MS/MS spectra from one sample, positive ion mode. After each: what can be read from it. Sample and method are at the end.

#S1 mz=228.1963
S 25-100% at m/z 95.0856 [C7H11+] 175.1483 [C13H19+ loss of 2 H2O + NH3] 109.1013 [C8H13+] 81.0700 [C6H9+] 83.0857 [C6H11+] 97.1014 [C7H13+] 193.1588 [C13H21O+ loss of H2O + NH3].
M 5-25% at m/z 133.1013 [C10H13+ loss of C3H13NO2] 119.0855 [C9H11+] 93.0697 [C7H9+].
What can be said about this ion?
Composition C13H26NO2+; not identified further. Class: Fatty Acyls. RT 6.5 min.

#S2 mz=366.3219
S 25-100% at m/z 89.0598 195.1229 [C8H19O5+] 133.0860 349.2950 [C19H41O5+ loss of NH3].
M 5-25% at m/z 85.1013 [C6H13+] 177.1118 151.0964 [C6H15O4+] 107.0703 [C4H11O3+].
W 0-5% at m/z 91.8680 91.0542.
Identity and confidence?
Ion C19H44NO5+, likely [M+NH4]+ of C19H40O5; structure open. Class: Organooxygen compounds. RT 6.5 min.
Ranked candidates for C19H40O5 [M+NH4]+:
2-[2-[2-(2-undecoxyethoxy)ethoxy]ethoxy]ethanol, CCCCCCCCCCCOCCOCCOCCOCCO 0.49
none of these 0.51

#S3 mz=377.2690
S 25-100% at m/z 261.1852 [C17H25O2+] 345.2428 [C22H33O3+ loss of CH4O] 191.1067 [C12H15O2+] 135.1170 [C10H15+].
M 5-25% at m/z 231.1591 [C12H23O4+] 153.1277 [C10H17O+] 85.0650 [C5H9O+] 377.2698 [C23H37O4+ precursor] 107.0858 [C8H11+] 203.1434 [C14H19O+].
Identity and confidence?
Composition C23H37O4+; not identified further. RT 6.5 min.

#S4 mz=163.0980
S 25-100% at m/z 122.0714 [C6H8N3+ loss of C2H3N] 163.0980 [C8H11N4+ precursor] 136.0870 [C7H10N3+ loss of HCN] 81.0449 [C4H5N2+ loss of C4H6N2].
M 5-25% at m/z 82.0527 123.0792 140.0819 95.0604 [C5H7N2+ loss of C3H4N2] 97.0761 [C5H9N2+ loss of C3H2N2].
W 0-5% at m/z 121.0761.
Identity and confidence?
Composition C8H11N4+; not identified further. RT 6.5 min.

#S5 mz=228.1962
S 25-100% at m/z 95.0855 [C7H11+] 175.1483 [C13H19+ loss of 2 H2O + NH3] 109.1012 [C8H13+] 83.0857 [C6H11+] 81.0700 [C6H9+].
M 5-25% at m/z 97.1012 [C7H13+] 193.1588 [C13H21O+ loss of H2O + NH3] 119.0855 [C9H11+] 133.1011 [C10H13+ loss of C3H13NO2] 93.0700 [C7H9+].
What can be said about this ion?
Composition C13H26NO2+; not identified further. Class: Fatty Acyls. RT 6.6 min.

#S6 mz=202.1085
S 25-100% at m/z 161.0822 [C8H9N4+ loss of C2H3N] 202.1090 [C10H12N5+ precursor] 120.0557 [C6H6N3+ loss of C4H6N2].
M 5-25% at m/z 179.0926 93.0448 [C5H5N2+] 79.0293 [C4H3N2+].
W 0-5% at m/z 121.0637 134.0713 [C7H8N3+ loss of C3H4N2] 162.0905.
Annotation?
Composition C10H12N5+; not identified further. RT 6.6 min.

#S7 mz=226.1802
S 25-100% at m/z 173.1326 [C13H17+ loss of 2 H2O + NH3] 81.0700 [C6H9+] 95.0855 [C7H11+] 107.0855 [C8H11+] 131.0855 [C10H11+ loss of C3H13NO2] 93.0699 [C7H9+] 226.1802 [C13H24NO2+ precursor] 163.1481 [C12H19+ loss of CH5NO2] 191.1430 [C13H19O+ loss of H2O + NH3] 121.1012.
Identity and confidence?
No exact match. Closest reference: Brassylic acid, O=C(O)CCCCCCCCCCCC(=O)O ([M+H-H2O]+ 227.1642), shifted by -0.9840 (+HN -O). That gives C13H24NO2+. Most simply O replaced by NH (such as acid to amide), position undetermined. The formula is firmer than the structure. RT 6.6 min.

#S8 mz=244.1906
S 25-100% at m/z 163.1481 [C12H19+ loss of CH7NO3] 181.1587 [C12H21O+ loss of CH5NO2] 83.0857 [C6H11+] 97.1012 [C7H13+] 81.0700 [C6H9+] 121.1012 95.0855 [C7H11+] 107.0856 [C8H11+].
M 5-25% at m/z 93.0699 [C7H9+] 226.1803 [C13H24NO2+ loss of H2O].
Identity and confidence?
Composition C13H26NO3+; not identified further. RT 6.7 min.

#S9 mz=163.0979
S 25-100% at m/z 122.0713 [C6H8N3+ loss of C2H3N] 163.0979 [C8H11N4+ precursor] 136.0870 [C7H10N3+ loss of HCN] 81.0449 [C4H5N2+ loss of C4H6N2].
M 5-25% at m/z 82.0527 123.0791 140.0818 95.0604 [C5H7N2+ loss of C3H4N2] 97.0760 [C5H9N2+ loss of C3H2N2].
W 0-5% at m/z 121.0760.
What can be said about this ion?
Composition C8H11N4+; not identified further. RT 6.7 min.

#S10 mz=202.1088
S 25-100% at m/z 161.0823 [C8H9N4+ loss of C2H3N] 202.1089 [C10H12N5+ precursor] 120.0558 [C6H6N3+ loss of C4H6N2].
M 5-25% at m/z 179.0926 79.0293 [C4H3N2+] 93.0448 [C5H5N2+] 121.0639.
W 0-5% at m/z 138.0663 134.0713 175.0980.
Best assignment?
Composition C10H12N5+; not identified further. RT 6.7 min.

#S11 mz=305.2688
S 25-100% at m/z 89.0598.
M 5-25% at m/z 151.0966 [C6H15O4+] 85.1013 [C6H13+] 133.0858 107.0706 [C4H11O3+] 91.0542 [C7H7+] 92.0577.
W 0-5% at m/z 213.2393.
What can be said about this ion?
Composition C17H37O4+; not identified further. Class: Organooxygen compounds. RT 6.8 min.

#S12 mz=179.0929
S 25-100% at m/z 137.0822 [C6H9N4+ loss of C2H2O].
M 5-25% at m/z 95.0604 [C5H7N2+ loss of C3H4N2O] 179.0933 [C8H11N4O+ precursor] 138.0660 [C6H8N3O+ loss of C2H3N] 138.1024 120.0554 [C6H6N3+ loss of C2H5NO].
W 0-5% at m/z 96.0555 [C4H6N3+ loss of C4H5NO] 97.0397 [C4H5N2O+ loss of C4H6N2] 161.0822 [C8H9N4+ loss of H2O] 97.0762.
What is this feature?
Composition C8H11N4O+; not identified further. RT 6.8 min.

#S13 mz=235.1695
S 25-100% at m/z 235.1693 [C15H23O2+ precursor].
M 5-25% at m/z 179.1066 [C11H15O2+ loss of C4H8].
W 0-5% at m/z 119.0852 [C9H11+] 217.1228 179.0698 95.0853 [C7H11+] 175.1106 161.0967 [C11H13O+ loss of C4H10O] 147.1173 [C11H15+ loss of C4H8O2] 223.1469.
Identity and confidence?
Composition C15H23O2+; not identified further. RT 6.8 min.
Ranked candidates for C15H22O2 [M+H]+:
Petasol, C=C(C)C1CC2(C)C(=CC1=O)CCC(O)C2C 0.31
none of these 0.69

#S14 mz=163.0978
S 25-100% at m/z 122.0713 [C6H8N3+ loss of C2H3N] 163.0978 [C8H11N4+ precursor] 136.0869 [C7H10N3+ loss of HCN] 81.0449 [C4H5N2+ loss of C4H6N2].
M 5-25% at m/z 82.0527 123.0790 140.0818 97.0760 [C5H9N2+ loss of C3H2N2] 95.0603 [C5H7N2+ loss of C3H4N2].
Identity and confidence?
Composition C8H11N4+; not identified further. RT 6.8 min.

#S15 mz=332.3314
S 25-100% at m/z 332.3313 [C23H42N+ precursor] 91.0542 [C7H7+] 240.2687 [C16H34N+ loss of C7H8].
W 0-5% at m/z 119.0857.
Annotation?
[M]+ of C23H42N: Benzyl-dimethyl-tetradecylammonium, CCCCCCCCCCCCCC[N+](C)(C)Cc1ccccc1, or an isomer much like it. Class: Benzene and substituted derivatives. RT 6.9 min.
Ranked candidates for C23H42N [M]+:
Benzyl-dimethyl-tetradecylammonium, CCCCCCCCCCCCCC[N+](C)(C)Cc1ccccc1 0.99
none of these 0.01

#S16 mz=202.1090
S 25-100% at m/z 161.0822 [C8H9N4+ loss of C2H3N] 202.1089 [C10H12N5+ precursor] 120.0557 [C6H6N3+ loss of C4H6N2].
M 5-25% at m/z 179.0928 93.0448 [C5H5N2+] 79.0292 [C4H3N2+] 134.0713 [C7H8N3+ loss of C3H4N2] 121.0634.
W 0-5% at m/z 175.0982.
Identity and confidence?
Composition C10H12N5+; not identified further. RT 6.9 min.

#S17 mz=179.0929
S 25-100% at m/z 137.0822 [C6H9N4+ loss of C2H2O].
M 5-25% at m/z 179.0932 [C8H11N4O+ precursor] 95.0604 [C5H7N2+ loss of C3H4N2O] 138.0663 [C6H8N3O+ loss of C2H3N] 120.0558 [C6H6N3+ loss of C2H5NO] 110.0713 [C5H8N3+ loss of C3H3NO].
W 0-5% at m/z 138.1024 96.0557 [C4H6N3+ loss of C4H5NO] 97.0395 [C4H5N2O+ loss of C4H6N2] 161.0825 [C8H9N4+ loss of H2O].
Identity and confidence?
Composition C8H11N4O+; not identified further. RT 6.9 min.

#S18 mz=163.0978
S 25-100% at m/z 122.0714 [C6H8N3+ loss of C2H3N] 163.0979 [C8H11N4+ precursor] 136.0870 [C7H10N3+ loss of HCN] 81.0449 [C4H5N2+ loss of C4H6N2] 82.0527.
M 5-25% at m/z 123.0791 140.0820 97.0761 [C5H9N2+ loss of C3H2N2] 95.0604 [C5H7N2+ loss of C3H4N2].
W 0-5% at m/z 121.0761.
What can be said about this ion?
Composition C8H11N4+; not identified further. RT 6.9 min.

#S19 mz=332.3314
S 25-100% at m/z 332.3313 [C23H42N+ precursor] 91.0543 [C7H7+] 240.2686 [C16H34N+ loss of C7H8].
Identity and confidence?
[M]+ of C23H42N: Benzyl-dimethyl-tetradecylammonium, CCCCCCCCCCCCCC[N+](C)(C)Cc1ccccc1, or an isomer much like it. Class: Benzene and substituted derivatives. RT 6.9 min.
Ranked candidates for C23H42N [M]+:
Benzyl-dimethyl-tetradecylammonium, CCCCCCCCCCCCCC[N+](C)(C)Cc1ccccc1 0.99
none of these 0.01

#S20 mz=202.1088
S 25-100% at m/z 161.0823 [C8H9N4+ loss of C2H3N] 120.0557 [C6H6N3+ loss of C4H6N2] 202.1087 [C10H12N5+ precursor].
M 5-25% at m/z 179.0927 93.0448 [C5H5N2+] 79.0293 [C4H3N2+] 134.0711 [C7H8N3+ loss of C3H4N2] 121.0636.
W 0-5% at m/z 175.0981 [C9H11N4+ loss of HCN] 138.0663.
Which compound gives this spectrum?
Composition C10H12N5+; not identified further. RT 7.0 min.

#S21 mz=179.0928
S 25-100% at m/z 137.0822 [C6H9N4+ loss of C2H2O].
M 5-25% at m/z 179.0931 [C8H11N4O+ precursor] 95.0604 [C5H7N2+ loss of C3H4N2O] 138.0664 [C6H8N3O+ loss of C2H3N] 96.0556 [C4H6N3+ loss of C4H5NO] 138.1024 97.0397 [C4H5N2O+ loss of C4H6N2] 161.0827 [C8H9N4+ loss of H2O].
W 0-5% at m/z 120.0558 [C6H6N3+ loss of C2H5NO] 162.1020.
What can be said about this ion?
Composition C8H11N4O+; not identified further. RT 7.0 min.

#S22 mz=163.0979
S 25-100% at m/z 122.0714 [C6H8N3+ loss of C2H3N] 163.0979 [C8H11N4+ precursor] 136.0870 [C7H10N3+ loss of HCN] 81.0449 [C4H5N2+ loss of C4H6N2].
M 5-25% at m/z 82.0527 123.0791 97.0761 [C5H9N2+ loss of C3H2N2] 140.0819 95.0604 [C5H7N2+ loss of C3H4N2].
Identity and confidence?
Composition C8H11N4+; not identified further. RT 7.0 min.

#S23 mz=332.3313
S 25-100% at m/z 332.3313 [C23H42N+ precursor] 91.0543 [C7H7+] 240.2686 [C16H34N+ loss of C7H8].
What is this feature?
[M]+ of C23H42N: Benzyl-dimethyl-tetradecylammonium, CCCCCCCCCCCCCC[N+](C)(C)Cc1ccccc1, or an isomer much like it. Class: Benzene and substituted derivatives. RT 7.0 min.
Ranked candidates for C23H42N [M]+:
Benzyl-dimethyl-tetradecylammonium, CCCCCCCCCCCCCC[N+](C)(C)Cc1ccccc1 0.99
none of these 0.01

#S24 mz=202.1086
S 25-100% at m/z 161.0822 [C8H9N4+ loss of C2H3N] 120.0557 [C6H6N3+ loss of C4H6N2] 202.1088 [C10H12N5+ precursor].
M 5-25% at m/z 179.0927 79.0292 [C4H3N2+] 93.0446 [C5H5N2+].
W 0-5% at m/z 134.0713 [C7H8N3+ loss of C3H4N2] 121.0639 138.0660 175.0979.
What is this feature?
Composition C10H12N5+; not identified further. RT 7.1 min.

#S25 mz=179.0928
S 25-100% at m/z 137.0822 [C6H9N4+ loss of C2H2O].
M 5-25% at m/z 95.0604 [C5H7N2+ loss of C3H4N2O] 179.0933 [C8H11N4O+ precursor] 138.0661 [C6H8N3O+ loss of C2H3N] 161.0826 [C8H9N4+ loss of H2O] 138.1024 96.0557 [C4H6N3+ loss of C4H5NO] 120.0557 [C6H6N3+ loss of C2H5NO] 81.0448 [C4H5N2+ loss of C4H6N2O] 97.0397 [C4H5N2O+ loss of C4H6N2].
Best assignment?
Composition C8H11N4O+; not identified further. RT 7.1 min.

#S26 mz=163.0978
S 25-100% at m/z 122.0713 [C6H8N3+ loss of C2H3N] 163.0979 [C8H11N4+ precursor] 136.0870 [C7H10N3+ loss of HCN] 81.0449 [C4H5N2+ loss of C4H6N2].
M 5-25% at m/z 82.0527 123.0791 140.0818 97.0760 [C5H9N2+ loss of C3H2N2] 95.0604 [C5H7N2+ loss of C3H4N2].
W 0-5% at m/z 121.0760.
Annotation?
Composition C8H11N4+; not identified further. RT 7.1 min.

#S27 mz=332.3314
S 25-100% at m/z 332.3313 [C23H42N+ precursor] 91.0543 [C7H7+] 240.2688 [C16H34N+ loss of C7H8].
Best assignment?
[M]+ of C23H42N: Benzyl-dimethyl-tetradecylammonium, CCCCCCCCCCCCCC[N+](C)(C)Cc1ccccc1, or an isomer much like it. Class: Benzene and substituted derivatives. RT 7.1 min.
Ranked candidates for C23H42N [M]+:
Benzyl-dimethyl-tetradecylammonium, CCCCCCCCCCCCCC[N+](C)(C)Cc1ccccc1 0.99
none of these 0.01

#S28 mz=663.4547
S 25-100% at m/z 495.2663 [C30H40O4P+] 439.2039 [C26H32O4P+] 551.3288 [C34H48O4P+] 383.1401 [C22H24O4P+] 607.3925 [C38H56O4P+ loss of C4H8] 327.0780.
M 5-25% at m/z 663.4562 [C42H64O4P+ precursor].
W 0-5% at m/z 91.8704 237.9753 218.0077.
Which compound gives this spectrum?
Neutral formula C42H63O4P ([M+H]+); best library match Tris(2,4-di-tert-butylphenyl)phosphate, SMILES CC(C)(C)c1ccc(OP(=O)(Oc2ccc(C(C)(C)C)cc2C(C)(C)C)Oc2ccc(C(C)(C)C)cc2C(C)(C)C)c(C(C)(C)C)c1. Belongs to Organic acids and derivatives > Organic phosphoric acids and derivatives. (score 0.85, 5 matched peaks). RT 7.2 min.

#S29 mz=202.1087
S 25-100% at m/z 161.0823 [C8H9N4+ loss of C2H3N] 202.1088 [C10H12N5+ precursor] 120.0557 [C6H6N3+ loss of C4H6N2].
M 5-25% at m/z 179.0927 79.0293 [C4H3N2+] 93.0447 [C5H5N2+] 134.0714 [C7H8N3+ loss of C3H4N2].
W 0-5% at m/z 121.0639 162.0903 138.0666.
Which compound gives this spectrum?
Composition C10H12N5+; not identified further. RT 7.2 min.

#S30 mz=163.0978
S 25-100% at m/z 122.0714 [C6H8N3+ loss of C2H3N] 163.0979 [C8H11N4+ precursor] 136.0870 [C7H10N3+ loss of HCN] 81.0449 [C4H5N2+ loss of C4H6N2].
M 5-25% at m/z 123.0791 82.0527 140.0819 95.0604 [C5H7N2+ loss of C3H4N2] 97.0761 [C5H9N2+ loss of C3H2N2].
Identity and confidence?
Composition C8H11N4+; not identified further. RT 7.2 min.

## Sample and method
Source given for the study: environmental samples
Instrument: Q Exactive
Material: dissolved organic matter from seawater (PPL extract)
Extract: solid phase extraction (PPL), methanol
Method: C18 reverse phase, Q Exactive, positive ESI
Project: Lab ETNP 2017 and 2018
Keywords: DOM, marine metabolomes
